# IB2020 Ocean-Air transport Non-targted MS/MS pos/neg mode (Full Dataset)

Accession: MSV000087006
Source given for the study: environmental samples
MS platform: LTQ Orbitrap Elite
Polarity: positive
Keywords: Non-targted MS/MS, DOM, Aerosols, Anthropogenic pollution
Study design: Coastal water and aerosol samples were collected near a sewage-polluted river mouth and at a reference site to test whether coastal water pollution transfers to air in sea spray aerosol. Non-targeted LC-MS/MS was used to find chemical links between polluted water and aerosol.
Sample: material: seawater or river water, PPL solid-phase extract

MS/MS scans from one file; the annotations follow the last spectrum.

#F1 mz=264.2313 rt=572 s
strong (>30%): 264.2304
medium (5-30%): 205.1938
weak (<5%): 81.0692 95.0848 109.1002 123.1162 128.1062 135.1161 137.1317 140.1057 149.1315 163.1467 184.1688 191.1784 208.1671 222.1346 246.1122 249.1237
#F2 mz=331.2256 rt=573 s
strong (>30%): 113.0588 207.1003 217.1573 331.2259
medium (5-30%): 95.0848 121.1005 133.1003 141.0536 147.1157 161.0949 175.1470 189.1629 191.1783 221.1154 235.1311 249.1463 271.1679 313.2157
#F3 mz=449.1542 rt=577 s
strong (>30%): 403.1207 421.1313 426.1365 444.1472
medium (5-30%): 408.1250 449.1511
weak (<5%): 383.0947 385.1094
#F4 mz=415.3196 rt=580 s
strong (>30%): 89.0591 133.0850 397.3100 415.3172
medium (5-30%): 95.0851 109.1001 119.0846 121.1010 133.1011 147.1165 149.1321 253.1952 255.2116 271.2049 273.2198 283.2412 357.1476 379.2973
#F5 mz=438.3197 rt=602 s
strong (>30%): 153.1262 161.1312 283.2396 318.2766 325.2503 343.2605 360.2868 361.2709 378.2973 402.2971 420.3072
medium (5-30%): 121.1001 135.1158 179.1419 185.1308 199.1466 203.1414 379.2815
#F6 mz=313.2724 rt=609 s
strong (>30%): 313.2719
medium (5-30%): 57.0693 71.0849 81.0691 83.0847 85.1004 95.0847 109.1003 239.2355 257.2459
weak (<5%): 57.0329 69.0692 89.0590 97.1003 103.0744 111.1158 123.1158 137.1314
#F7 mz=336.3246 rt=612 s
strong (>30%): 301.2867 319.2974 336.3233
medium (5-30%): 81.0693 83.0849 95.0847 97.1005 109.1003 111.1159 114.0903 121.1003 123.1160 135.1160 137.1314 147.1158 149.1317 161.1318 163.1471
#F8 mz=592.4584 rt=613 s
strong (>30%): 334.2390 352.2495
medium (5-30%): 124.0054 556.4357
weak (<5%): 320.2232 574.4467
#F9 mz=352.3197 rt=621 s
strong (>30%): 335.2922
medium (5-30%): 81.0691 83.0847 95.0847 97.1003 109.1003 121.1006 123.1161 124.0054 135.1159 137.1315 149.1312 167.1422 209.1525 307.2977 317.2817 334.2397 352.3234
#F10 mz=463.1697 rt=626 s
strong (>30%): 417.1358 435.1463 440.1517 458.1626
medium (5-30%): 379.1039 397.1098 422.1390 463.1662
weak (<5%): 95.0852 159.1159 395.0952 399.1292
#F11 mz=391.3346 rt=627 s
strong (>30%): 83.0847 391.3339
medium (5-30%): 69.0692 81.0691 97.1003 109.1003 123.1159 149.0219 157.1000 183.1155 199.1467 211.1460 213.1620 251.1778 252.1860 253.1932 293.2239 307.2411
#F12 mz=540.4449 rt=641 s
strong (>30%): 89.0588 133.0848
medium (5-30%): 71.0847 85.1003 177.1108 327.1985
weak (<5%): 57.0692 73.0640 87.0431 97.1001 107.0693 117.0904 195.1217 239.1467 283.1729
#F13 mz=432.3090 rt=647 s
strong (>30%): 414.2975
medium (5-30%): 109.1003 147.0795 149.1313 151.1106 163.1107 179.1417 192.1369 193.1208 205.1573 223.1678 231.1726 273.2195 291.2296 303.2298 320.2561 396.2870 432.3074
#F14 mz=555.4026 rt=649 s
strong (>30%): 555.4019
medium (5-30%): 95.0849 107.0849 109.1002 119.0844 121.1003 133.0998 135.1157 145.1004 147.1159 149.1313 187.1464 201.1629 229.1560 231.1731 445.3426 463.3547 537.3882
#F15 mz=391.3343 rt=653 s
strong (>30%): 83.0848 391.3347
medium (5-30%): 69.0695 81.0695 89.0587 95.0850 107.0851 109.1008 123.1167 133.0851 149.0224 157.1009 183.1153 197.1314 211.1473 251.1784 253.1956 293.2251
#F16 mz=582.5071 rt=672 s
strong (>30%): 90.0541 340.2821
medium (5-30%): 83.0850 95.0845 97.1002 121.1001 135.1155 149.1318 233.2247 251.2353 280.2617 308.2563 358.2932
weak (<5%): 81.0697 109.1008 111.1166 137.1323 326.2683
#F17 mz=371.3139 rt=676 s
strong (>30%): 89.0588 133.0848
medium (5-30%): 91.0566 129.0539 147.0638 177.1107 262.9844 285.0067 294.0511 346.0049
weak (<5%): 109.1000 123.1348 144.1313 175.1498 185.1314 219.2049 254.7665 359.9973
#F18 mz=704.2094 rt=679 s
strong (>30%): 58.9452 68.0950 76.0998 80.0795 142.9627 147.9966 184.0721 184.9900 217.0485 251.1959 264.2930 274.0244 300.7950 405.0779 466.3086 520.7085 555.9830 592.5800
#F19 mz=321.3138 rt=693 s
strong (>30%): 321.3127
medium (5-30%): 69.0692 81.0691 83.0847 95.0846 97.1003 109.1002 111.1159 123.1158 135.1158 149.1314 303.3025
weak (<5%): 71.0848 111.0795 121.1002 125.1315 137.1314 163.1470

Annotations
F1 (264.2313): Ion formula C17H30NO+; adduct and structure open.
Annotated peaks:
- 81.0692: C6H9+
- 95.0848: C7H11+
- 109.1002: C8H13+
- 123.1162: C9H15+
- 128.1062: C7H14NO+
- 135.1161: C10H15+
- 137.1317: C10H17+
- 140.1057: C8H14NO+
- 149.1315: C11H17+
- 191.1784: C14H23+ loss of C3H7NO
- 205.1938: C15H25+ loss of C2H5NO
- 208.1671: C13H22NO+ loss of C4H8
- 264.2304: C17H30NO+ precursor
F2 (331.2256): Ion formula C21H31O3+; adduct and structure open.
Annotated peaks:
- 95.0848: C7H11+
- 113.0588: C6H9O2+
- 121.1005: C9H13+
- 133.1003: C10H13+
- 141.0536: C7H9O3+
- 147.1157: C11H15+
- 161.0949: C11H13O+
- 175.1470: C13H19+
- 189.1629: C14H21+
- 191.1783: C14H23+
- 207.1003: C12H15O3+
- 217.1573: C15H21O+
- 221.1154: C13H17O3+
- 235.1311: C14H19O3+ loss of C7H12
- 249.1463: C15H21O3+ loss of C6H10
- 271.1679: C18H23O2+ loss of C3H8O
- 331.2259: C21H31O3+ precursor
F3 (449.1542): Unknown.
F4 (415.3196): Ion formula C27H43O3+; adduct and structure open. Likely class: Steroids and steroid derivatives.
Annotated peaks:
- 95.0851: C7H11+
- 109.1001: C8H13+
- 119.0846: C9H11+
- 121.1010: C9H13+
- 133.1011: C10H13+
- 147.1165: C11H15+
- 149.1321: C11H17+
- 273.2198: C19H29O+
- 379.2973: C27H39O+ loss of 2 H2O
- 415.3172: C27H43O3+ precursor
F5 (438.3197): Ion formula C25H44NO5+; adduct and structure open.
Annotated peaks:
- 121.1001: C9H13+
- 135.1158: C10H15+
- 153.1262: C10H17O+
- 161.1312: C12H17+
- 179.1419: C12H19O+
- 185.1308: C14H17+
- 199.1466: C15H19+
- 203.1414: C14H19O+
- 318.2766: C21H36NO+
- 325.2503: C23H33O+
- 343.2605: C23H35O2+ loss of C2H9NO3
- 360.2868: C23H38NO2+ loss of C2H6O3
- 361.2709: C23H37O3+ loss of C2H7NO2
- 378.2973: C23H40NO3+ loss of C2H4O2
- 379.2815: C23H39O4+ loss of C2H5NO
- 402.2971: C25H40NO3+ loss of 2 H2O
- 420.3072: C25H42NO4+ loss of H2O
F6 (313.2724): Ion formula C19H37O3+; adduct and structure open.
Annotated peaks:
- 57.0329: C3H5O+
- 57.0693: C4H9+
- 69.0692: C5H9+
- 71.0849: C5H11+
- 81.0691: C6H9+
- 83.0847: C6H11+
- 85.1004: C6H13+
- 95.0847: C7H11+
- 97.1003: C7H13+
- 103.0744: C5H11O2+
- 109.1003: C8H13+
- 111.1158: C8H15+
- 123.1158: C9H15+
- 137.1314: C10H17+
- 239.2355: C16H31O+ loss of C3H6O2
- 257.2459: C16H33O2+ loss of C3H4O
- 313.2719: C19H37O3+ precursor
F7 (336.3246): Ion formula C22H42NO+; adduct and structure open. May be an in-source fragment.
Annotated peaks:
- 81.0693: C6H9+
- 83.0849: C6H11+
- 95.0847: C7H11+
- 97.1005: C7H13+
- 109.1003: C8H13+
- 111.1159: C8H15+
- 114.0903: C6H12NO+
- 121.1003: C9H13+
- 123.1160: C9H15+
- 135.1160: C10H15+
- 137.1314: C10H17+
- 147.1158: C11H15+
- 149.1317: C11H17+
- 161.1318: C12H17+
- 163.1471: C12H19+
- 301.2867: C22H37+ loss of H2O + NH3
- 319.2974: C22H39O+ loss of NH3
- 336.3233: C22H42NO+ precursor
F8 (592.4584): Ion C32H66NO6S+, likely [M+H]+ of C32H65NO6S; structure open. Likely class: Fatty Acyls.
Annotated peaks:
- 124.0054: C2H6NO3S+
- 334.2390: C17H36NO3S+
- 352.2495: C17H38NO4S+
- 556.4357: C32H62NO4S+ loss of 2 H2O
- 574.4467: C32H64NO5S+ loss of H2O
Ranked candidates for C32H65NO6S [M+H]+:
- CC(C)CCCCCCCCCCCC(O)C(CS(=O)(=O)O)NC(=O)C(O)CCCCCCCCCCC(C)C: 0.23
- CCCCCCCCCCCCCCC(O)C(CS(=O)(=O)O)NC(=O)C(O)CCCCCCCCCCCCC: 0.03
- none of these: 0.74
F9 (352.3197): Ion formula C22H42NO2+; adduct and structure open.
Annotated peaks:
- 81.0691: C6H9+
- 83.0847: C6H11+
- 95.0847: C7H11+
- 97.1003: C7H13+
- 109.1003: C8H13+
- 121.1006: C9H13+
- 123.1161: C9H15+
- 135.1159: C10H15+
- 137.1315: C10H17+
- 149.1312: C11H17+
- 167.1422: C11H19O+
- 209.1525: C13H21O2+
- 307.2977: C21H39O+ loss of CH3NO
- 317.2817: C22H37O+ loss of H2O + NH3
- 335.2922: C22H39O2+ loss of NH3
F10 (463.1697): Unassigned.
F11 (391.3346): Ion formula C29H43+; adduct and structure open.
Annotated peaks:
- 69.0692: C5H9+
- 81.0691: C6H9+
- 83.0847: C6H11+
- 97.1003: C7H13+
- 109.1003: C8H13+
- 123.1159: C9H15+
- 157.1000: C12H13+
- 183.1155: C14H15+
- 199.1467: C15H19+
- 211.1460: C16H19+
- 213.1620: C16H21+
- 251.1778: C19H23+
- 252.1860: C19H24+•
- 253.1932: C19H25+
- 293.2239: C22H29+ loss of C7H14
- 391.3339: C29H43+ precursor
Ranked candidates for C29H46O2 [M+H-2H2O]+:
- CCC(C=CC(C)C1CC=C2C3=C(CCC21C)C1(C)CCC(O)CC1(O)CC3)C(C)C: 0.10
- none of these: 0.90
F12 (540.4449): Ion C28H62NO8+, likely [M+NH4]+ of C28H58O8; structure open. Likely class: Organooxygen compounds.
Annotated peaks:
- 71.0847: C5H11+
- 85.1003: C6H13+
- 87.0431: C4H7O2+
- 283.1729: C12H27O7+
- 327.1985: C14H31O8+
Ranked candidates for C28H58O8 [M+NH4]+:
- CCCCCCCCCCCCCCOCCOCCOCCOCCOCCOCCOCCO: 0.53
- none of these: 0.47
F13 (432.3090): Ion formula C26H42NO4+; adduct and structure open.
Annotated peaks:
- 109.1003: C8H13+
- 147.0795: C10H11O+
- 149.1313: C11H17+
- 151.1106: C10H15O+
- 163.1107: C11H15O+
- 179.1417: C12H19O+
- 192.1369: C12H18NO+
- 193.1208: C12H17O2+
- 205.1573: C14H21O+
- 223.1678: C14H23O2+
- 231.1726: C16H23O+
- 273.2195: C19H29O+
- 291.2296: C19H31O2+
- 303.2298: C20H31O2+
- 320.2561: C20H34NO2+
- 396.2870: C26H38NO2+ loss of 2 H2O
- 414.2975: C26H40NO3+ loss of H2O
- 432.3074: C26H42NO4+ precursor
F14 (555.4026): Ion formula C35H55O5+; adduct and structure open.
Annotated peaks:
- 95.0849: C7H11+
- 107.0849: C8H11+
- 109.1002: C8H13+
- 119.0844: C9H11+
- 121.1003: C9H13+
- 133.0998: C10H13+
- 135.1157: C10H15+
- 145.1004: C11H13+
- 147.1159: C11H15+
- 149.1313: C11H17+
- 187.1464: C14H19+
- 201.1629: C15H21+
- 231.1731: C16H23O+
- 445.3426: C32H45O+
- 463.3547: C32H47O2+ loss of C3H8O3
- 555.4019: C35H55O5+ precursor
F15 (391.3343): Ion formula C29H43+; adduct and structure open.
Annotated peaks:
- 69.0695: C5H9+
- 81.0695: C6H9+
- 83.0848: C6H11+
- 95.0850: C7H11+
- 107.0851: C8H11+
- 109.1008: C8H13+
- 123.1167: C9H15+
- 157.1009: C12H13+
- 183.1153: C14H15+
- 197.1314: C15H17+
- 211.1473: C16H19+
- 251.1784: C19H23+
- 293.2251: C22H29+ loss of C7H14
- 391.3347: C29H43+ precursor
Ranked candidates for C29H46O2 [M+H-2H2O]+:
- CCC(C=CC(C)C1CC=C2C3=C(CCC21C)C1(C)CCC(O)CC1(O)CC3)C(C)C: 0.10
- none of these: 0.90
F16 (582.5071): Ion C35H68NO5+, likely [M+H]+ of C35H67NO5; structure open. Likely class: Carboxylic acids and derivatives.
Annotated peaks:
- 83.0850: C6H11+
- 90.0541: C3H8NO2+
- 95.0845: C7H11+
- 97.1002: C7H13+
- 109.1008: C8H13+
- 121.1001: C9H13+
- 135.1155: C10H15+
- 149.1318: C11H17+
- 233.2247: C17H29+
- 251.2353: C17H31O+
- 280.2617: C18H34NO+
- 308.2563: C19H34NO2+
- 340.2821: C20H38NO3+
- 358.2932: C20H40NO4+
Ranked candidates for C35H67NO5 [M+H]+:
- COC(=O)CNC(=O)CC(CCCCCCCCCCCC(C)C)OC(=O)CCCCCCCCCCCC(C)C (in silico): 0.20
- none of these: 0.80
F17 (371.3139): Ion C22H43O4+, likely [M+H]+ of C22H42O4; structure open.
Annotated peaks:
- 109.1000: C8H13+
- 129.0539: C6H9O3+
- 147.0638: C6H11O4+
F18 (704.2094): Not annotated.
F19 (321.3138): Ion formula C22H41O+; adduct and structure open.
Annotated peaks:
- 69.0692: C5H9+
- 71.0848: C5H11+
- 81.0691: C6H9+
- 83.0847: C6H11+
- 95.0846: C7H11+
- 97.1003: C7H13+
- 109.1002: C8H13+
- 111.0795: C7H11O+
- 111.1159: C8H15+
- 121.1002: C9H13+
- 123.1158: C9H15+
- 125.1315: C9H17+
- 135.1158: C10H15+
- 137.1314: C10H17+
- 149.1314: C11H17+
- 163.1470: C12H19+
- 303.3025: C22H39+ loss of H2O
- 321.3127: C22H41O+ precursor
